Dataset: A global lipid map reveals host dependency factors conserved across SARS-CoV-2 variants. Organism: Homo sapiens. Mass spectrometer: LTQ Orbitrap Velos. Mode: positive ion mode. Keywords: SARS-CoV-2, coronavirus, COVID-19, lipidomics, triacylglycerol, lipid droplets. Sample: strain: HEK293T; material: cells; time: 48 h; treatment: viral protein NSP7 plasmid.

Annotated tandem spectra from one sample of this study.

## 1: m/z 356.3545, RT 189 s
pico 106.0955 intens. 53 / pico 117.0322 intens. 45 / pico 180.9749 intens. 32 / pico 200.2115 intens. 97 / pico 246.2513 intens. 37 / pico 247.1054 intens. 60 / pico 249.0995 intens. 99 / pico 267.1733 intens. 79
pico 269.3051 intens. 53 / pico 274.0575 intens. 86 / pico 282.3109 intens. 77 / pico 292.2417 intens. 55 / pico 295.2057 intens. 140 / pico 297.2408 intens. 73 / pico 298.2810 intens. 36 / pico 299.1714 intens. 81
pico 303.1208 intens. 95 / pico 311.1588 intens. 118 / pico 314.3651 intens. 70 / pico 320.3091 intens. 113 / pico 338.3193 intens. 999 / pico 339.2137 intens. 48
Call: Composition C22H46NO2+; not identified further.

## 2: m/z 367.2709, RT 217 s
pico 104.0485 intens. 54 / pico 108.8790 intens. 52 / pico 117.0917 intens. 91 <C6H13O2+> / pico 117.1053 intens. 56 / pico 123.9311 intens. 47 / pico 126.0324 intens. 50 / pico 126.8424 intens. 51 / pico 127.0952 intens. 59
pico 129.1282 intens. 148 <C8H17O+> / pico 133.0867 intens. 999 <C6H13O3+> / pico 173.1550 intens. 110 <C10H21O2+> / pico 177.1132 intens. 202 <C8H17O4+> / pico 190.1075 intens. 65 / pico 199.9479 intens. 51 / pico 200.1182 intens. 62 / pico 250.2474 intens. 50
pico 306.2427 intens. 60 / pico 312.8561 intens. 47 / pico 323.9945 intens. 93 / pico 344.0791 intens. 54 / pico 359.0968 intens. 51
Call: Composition C18H39O7+; not identified further. This ion alone may not settle the call.

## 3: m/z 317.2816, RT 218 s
pico 119.1185 intens. 115 <C5H15N2O+> / pico 128.9542 intens. 35 / pico 238.2181 intens. 98 <C15H28NO+> / pico 256.2287 intens. 999 <C15H30NO2+> / pico 271.2069 intens. 59 / pico 299.2720 intens. 83 <C17H35N2O2+> / pico 317.2819 intens. 152 <C17H37N2O3+ precursor>
Call: Likely formula C17H36N2O3 ([M+H]+, ion C17H37N2O3+).
Chance of each structure for C17H36N2O3 [M+H]+: O=C(CCCCCCCCCCCO)NCCCNCCO (in silico) 0.08 | CCCCCCCCCC(O)CC(=O)NCCCNCCO (in silico) 0.07 | none of these 0.85

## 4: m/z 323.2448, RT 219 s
pico 117.0915 intens. 35 / pico 129.1284 intens. 117 <C8H17O+> / pico 133.0867 intens. 999 <C6H13O3+> / pico 151.0975 intens. 82 <C6H15O4+> / pico 173.1546 intens. 131 <C10H21O2+> / pico 177.1131 intens. 198 <C8H17O4+> / pico 195.1237 intens. 54 <C8H19O5+> / pico 239.1506 intens. 148 <C10H23O6+>
pico 323.2430 intens. 44 <C16H35O6+ precursor>
Call: Likely formula C16H34O6 ([M+H]+, ion C16H35O6+). Likely class: Organooxygen compounds.
Chance of each structure for C16H34O6 [M+H]+: 2-[2-[2-[2-(2-hexoxyethoxy)ethoxy]ethoxy]ethoxy]ethanol, CCCCCCOCCOCCOCCOCCOCCO 0.30 | CCC(C)CCOCCOCCOCCOCCOCCO 0.20 | CC(C)CCCOCCOCCOCCOCCOCCO 0.06 | none of these 0.44

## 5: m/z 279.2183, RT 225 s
pico 107.0710 intens. 98 <C4H11O3+> / pico 129.1280 intens. 117 <C8H17O+> / pico 133.0867 intens. 999 <C6H13O3+> / pico 151.0973 intens. 111 <C6H15O4+> / pico 173.1545 intens. 110 <C10H21O2+> / pico 177.1131 intens. 165 <C8H17O4+> / pico 195.1237 intens. 468 <C8H19O5+> / pico 279.2159 intens. 136 <C14H31O5+ precursor>
Call: Likely formula C14H30O5 ([M+H]+, ion C14H31O5+). Likely class: Organooxygen compounds.
Chance of each structure for C14H30O5 [M+H]+: 2-[2-[2-(2-hexoxyethoxy)ethoxy]ethoxy]ethanol, CCCCCCOCCOCCOCCOCCO (in silico) 0.13 | 2-[2-[2-[2-(3-methylpentoxy)ethoxy]ethoxy]ethoxy]ethanol, CCC(C)CCOCCOCCOCCOCCO 0.06 | 2-[2-[2-[2-(4-methylpentoxy)ethoxy]ethoxy]ethoxy]ethanol, CC(C)CCCOCCOCCOCCOCCO 0.03 | none of these 0.78

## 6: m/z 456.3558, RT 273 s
pico 104.0264 intens. 48 / pico 133.0867 intens. 999 <C6H13O3+> / pico 137.1780 intens. 57 / pico 139.0562 intens. 51 / pico 157.1586 intens. 64 / pico 166.1146 intens. 50 / pico 177.1132 intens. 291 <C8H17O4+> / pico 180.9757 intens. 54
pico 182.7977 intens. 52 / pico 201.1859 intens. 161 <C12H25O2+> / pico 245.2110 intens. 112 / pico 294.2561 intens. 54 / pico 323.9912 intens. 99 / pico 327.2024 intens. 86 <C14H31O8+> / pico 330.0888 intens. 50 / pico 371.1628 intens. 118
pico 439.3295 intens. 130 <C22H47O8+>
Call: Likely formula C22H46O8 ([M+NH4]+, ion C22H50NO8+). Likely class: Organooxygen compounds.
Chance of each structure for C22H46O8 [M+NH4]+: CCCCCCCCOCCOCCOCCOCCOCCOCCOCCO 0.30 | CCCCC(CC)COCCOCCOCCOCCOCCOCCOCCO 0.04 | none of these 0.66

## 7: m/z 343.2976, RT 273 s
pico 132.0483 intens. 46 / pico 194.0106 intens. 46 / pico 240.2123 intens. 31 / pico 240.2334 intens. 999 <C15H30NO+> / pico 282.2441 intens. 94 <C17H32NO2+> / pico 283.2758 intens. 41 <C17H35N2O+> / pico 298.1275 intens. 562 / pico 343.2973 intens. 408 <C19H39N2O3+ precursor>
Call: Composition C19H39N2O3+; not identified further. Likely class: Carboxylic acids and derivatives.

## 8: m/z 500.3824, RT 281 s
pico 113.1334 intens. 77 <C8H17+> / pico 117.0917 intens. 70 <C6H13O2+> / pico 133.0868 intens. 999 <C6H13O3+> / pico 157.1592 intens. 59 <C10H21O+> / pico 177.1134 intens. 310 <C8H17O4+> / pico 201.1863 intens. 121 <C12H25O2+> / pico 221.1391 intens. 50 <C10H21O5+> / pico 245.2134 intens. 71 <C14H29O3+>
pico 371.2303 intens. 44 <C16H35O9+>
Call: Likely formula C24H50O9 ([M+NH4]+, ion C24H54NO9+). Likely class: Organooxygen compounds.
Chance of each structure for C24H50O9 [M+NH4]+: CCCCCCCCOCCOCCOCCOCCOCCOCCOCCOCCO 0.47 | CCCCC(CC)COCCOCCOCCOCCOCCOCCOCCOCCO 0.09 | none of these 0.44

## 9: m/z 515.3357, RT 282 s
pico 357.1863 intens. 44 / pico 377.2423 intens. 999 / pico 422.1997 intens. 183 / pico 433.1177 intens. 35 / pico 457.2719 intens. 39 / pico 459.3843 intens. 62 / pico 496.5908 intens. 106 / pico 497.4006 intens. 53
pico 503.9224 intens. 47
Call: Composition C26H47N2O8+; not identified further. This ion alone may not settle the call.

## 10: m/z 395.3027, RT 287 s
pico 113.1327 intens. 47 <C8H17+> / pico 117.0910 intens. 52 <C6H13O2+> / pico 133.0867 intens. 999 <C6H13O3+> / pico 157.1590 intens. 40 <C10H21O+> / pico 177.1131 intens. 214 <C8H17O4+> / pico 178.0662 intens. 45 / pico 195.1231 intens. 70 <C8H19O5+> / pico 201.1853 intens. 52 <C12H25O2+>
pico 215.1262 intens. 38 / pico 222.7505 intens. 42 / pico 290.1555 intens. 87 / pico 345.0620 intens. 45
Call: Likely formula C20H42O7 ([M+H]+, ion C20H43O7+). Likely class: Organooxygen compounds.
Chance of each structure for C20H42O7 [M+H]+: CCCCCCCCOCCOCCOCCOCCOCCOCCO 0.41 | none of these 0.59

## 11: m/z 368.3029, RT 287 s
pico 99.9062 intens. 50 / pico 100.0075 intens. 61 / pico 113.1333 intens. 88 <C8H17+> / pico 120.0330 intens. 51 / pico 126.9730 intens. 49 / pico 128.9538 intens. 57 / pico 133.0868 intens. 999 <C6H13O3+> / pico 142.9383 intens. 91
pico 147.9440 intens. 61 / pico 157.1593 intens. 61 <C10H21O+> / pico 168.1772 intens. 56 / pico 177.1133 intens. 191 <C8H17O4+> / pico 195.1241 intens. 94 <C8H19O5+> / pico 201.1859 intens. 103 <C12H25O2+> / pico 239.1510 intens. 472 <C10H23O6+> / pico 309.2806 intens. 313
pico 339.3643 intens. 66 / pico 351.2751 intens. 311 <C18H39O6+> / pico 355.4045 intens. 55
Call: Likely formula C18H38O6 ([M+NH4]+, ion C18H42NO6+). Likely class: Organooxygen compounds.
Chance of each structure for C18H38O6 [M+NH4]+: 3,6,9,12,15-Pentaoxatricosan-1-ol, CCCCCCCCOCCOCCOCCOCCOCCO 0.44 | CC(C)CCCCCOCCOCCOCCOCCOCCO 0.08 | CCCCC(C)CCOCCOCCOCCOCCOCCO 0.08 | CCC(C)CCCCOCCOCCOCCOCCOCCO 0.05 | none of these 0.35

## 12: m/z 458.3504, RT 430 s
pico 121.0655 intens. 857 <C8H9O+> / pico 133.0867 intens. 999 / pico 147.0818 intens. 138 <C10H11O+> / pico 149.0972 intens. 73 / pico 165.0919 intens. 908 <C10H13O2+> / pico 177.1134 intens. 148 / pico 209.1183 intens. 367 <C12H17O3+> / pico 227.1288 intens. 68 <C12H19O4+>
pico 246.8362 intens. 33 / pico 247.2070 intens. 359 <C17H27O+> / pico 271.1562 intens. 101 <C14H23O5+> / pico 291.2335 intens. 478 / pico 315.1817 intens. 659 <C16H27O6+>
Call: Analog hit: MG 18:3 | [M+NH4]+ | delta +88.0524 | +C4H8O2. That gives C25H44O6 ([M+NH4]+). The link is tentative.

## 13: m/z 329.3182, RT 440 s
pico 268.2655 intens. 999 <C17H34NO+> / pico 329.3218 intens. 182 <C19H41N2O2+ precursor>
Call: Composition C19H41N2O2+; not identified further.
Chance of each structure for C19H40N2O2 [M+H]+: N,N-dimethyl-3-(tetradecanoylamino)propan-1-amine oxide, CCCCCCCCCCCCCC(=O)NCCC[N+](C)(C)[O-] 0.28 | none of these 0.72

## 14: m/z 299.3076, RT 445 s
pico 268.2651 intens. 999 <C17H34NO+> / pico 282.2808 intens. 159 <C18H36NO+> / pico 299.3074 intens. 731 <C18H39N2O+ precursor>
Call: Likely formula C18H38N2O ([M+H]+, ion C18H39N2O+).
Chance of each structure for C18H38N2O [M+H]+: N-[3-(methylamino)propyl]tetradecanamide, CCCCCCCCCCCCCC(=O)NCCCNC 0.44 | none of these 0.56

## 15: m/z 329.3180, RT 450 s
pico 268.2653 intens. 999 <C17H34NO+>
Call: Composition C19H41N2O2+; not identified further.
Chance of each structure for C19H40N2O2 [M+H]+: N,N-dimethyl-3-(tetradecanoylamino)propan-1-amine oxide, CCCCCCCCCCCCCC(=O)NCCC[N+](C)(C)[O-] 0.28 | none of these 0.72

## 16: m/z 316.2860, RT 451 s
pico 98.0970 intens. 403 <C6H12N+> / pico 116.1076 intens. 999 <C6H14NO+> / pico 134.1183 intens. 80 <C6H16NO2+> / pico 241.2176 intens. 266 <C15H29O2+> / pico 269.2683 intens. 35 / pico 270.2715 intens. 123 / pico 271.2742 intens. 66 / pico 316.2870 intens. 150 <C18H38NO3+ precursor>
Call: Likely formula C18H37NO3 ([M+H]+, ion C18H38NO3+).
Chance of each structure for C18H37NO3 [M+H]+: N,N-bis(2-hydroxypropyl)dodecanamide, CCCCCCCCCCCC(=O)N(CC(C)O)CC(C)O 0.24 | none of these 0.76

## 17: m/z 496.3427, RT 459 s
pico 104.1078 intens. 560 <C5H14NO+> / pico 184.0748 intens. 999 <C5H15NO4P+> / pico 313.2761 intens. 37 / pico 478.3331 intens. 100 <C24H49NO6P+> / pico 496.3437 intens. 271 <C24H51NO7P+ precursor>
Call: Fragments are those of a lysophosphatidylcholine. Mass fits LPC 16:0, C24H50NO7P, as [M+H]+. Branching and the place of the chain on the backbone are not determined.

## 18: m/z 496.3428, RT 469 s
pico 104.1078 intens. 547 <C5H14NO+> / pico 184.0748 intens. 999 <C5H15NO4P+> / pico 313.2759 intens. 36 / pico 478.3329 intens. 91 <C24H49NO6P+> / pico 496.3435 intens. 281 <C24H51NO7P+ precursor>
Call: LPC 16:0, C24H50NO7P, [M+H]+; lysophosphatidylcholine by its class-specific fragments. Branching and the place of the chain on the backbone are not determined.
